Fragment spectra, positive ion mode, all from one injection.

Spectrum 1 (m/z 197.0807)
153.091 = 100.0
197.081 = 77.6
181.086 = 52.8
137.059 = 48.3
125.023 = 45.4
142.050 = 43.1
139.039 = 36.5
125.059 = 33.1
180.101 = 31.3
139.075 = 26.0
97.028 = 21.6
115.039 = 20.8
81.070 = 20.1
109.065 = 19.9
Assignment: Composition C10H13O4+; not identified further. Confidence 0.99. RT 2.4 min.
Assigned peaks: 81.070 C6H9+ (loss of C4H4O4) | 97.028 C5H5O2+ (loss of C5H8O2) | 109.065 C7H9O+ (loss of C3H4O3) | 115.039 C5H7O3+ (loss of C5H6O) | 125.023 C6H5O3+ (loss of C4H8O) | 125.059 C7H9O2+ (loss of C3H4O2) | 137.059 C8H9O2+ (loss of C2H4O2) | 139.039 C7H7O3+ (loss of C3H6O) | 139.075 C8H11O2+ (loss of C2H2O2) | 153.091 C9H13O2+ (loss of CO2) | 197.081 precursor

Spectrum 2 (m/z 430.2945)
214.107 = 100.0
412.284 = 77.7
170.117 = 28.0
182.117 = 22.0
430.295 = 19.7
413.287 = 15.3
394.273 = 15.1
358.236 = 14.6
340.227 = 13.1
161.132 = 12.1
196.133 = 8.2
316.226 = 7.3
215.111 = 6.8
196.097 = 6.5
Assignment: Level 2: C26H39NO4 | [M+H]+ | CCC(C)c1c(O)c(C(=O)C2C3C(C)CC(C)CC3C=CC2C2(C)OC2C)c(O)n1C No standard was run, so an isomer is possible. RT 2.4 min.
Assigned peaks: 161.132 C12H17+ | 170.117 C9H16NO2+ (*c1c(O)c(C(C)CC)n(C)c1O) | 182.117 C10H16NO2+ | 196.097 C10H14NO3+ (*C(=O)c1c(O)c(C(C)CC)n(C)c1O) | 196.133 C11H18NO2+ | 214.107 C10H16NO4+ | 316.226 C20H30NO2+ (loss of C6H10O2) | 340.227 C22H30NO2+ (loss of C4H10O2) | 358.236 C22H32NO3+ (*C1C=CC2CC(C)CC(C)C2C1C(=O)c1c(O)c(C(C)CC)n(C)c1O) | 394.273 C26H36NO2+ (loss of 2 H2O) | 412.284 C26H38NO3+ (loss of H2O) | 430.295 precursor

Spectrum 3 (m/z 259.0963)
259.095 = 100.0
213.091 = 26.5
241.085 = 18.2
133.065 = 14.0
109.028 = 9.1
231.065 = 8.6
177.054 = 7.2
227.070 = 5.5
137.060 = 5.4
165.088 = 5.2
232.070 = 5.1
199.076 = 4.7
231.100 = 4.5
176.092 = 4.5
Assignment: Composition C15H15O4+; not identified further. Confidence 0.99. RT 2.4 min.
Assigned peaks: 109.028 C6H5O2+ (loss of C9H10O2) | 133.065 C9H9O+ (loss of C6H6O3) | 137.060 C8H9O2+ (loss of C7H6O2) | 177.054 C10H9O3+ (loss of C5H6O) | 199.076 C13H11O2+ (loss of C2H4O2) | 213.091 C14H13O2+ (loss of CH2O2) | 227.070 C14H11O3+ (loss of CH4O) | 231.065 C13H11O4+ (loss of C2H4) | 231.100 C14H15O3+ (loss of CO) | 241.085 C15H13O3+ (loss of H2O) | 259.095 precursor

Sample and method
Species: Alternaria
Mass spectrometer: Q Exactive
Study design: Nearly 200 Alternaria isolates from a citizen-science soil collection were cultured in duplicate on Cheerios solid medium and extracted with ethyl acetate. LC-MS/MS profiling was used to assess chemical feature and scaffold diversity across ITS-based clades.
Extract: ethyl acetate
Time: 3 weeks
Material: fungal culture extract
Method: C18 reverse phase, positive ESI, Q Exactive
Dataset: Chemical and Genetic Fungal Diversity
MassIVE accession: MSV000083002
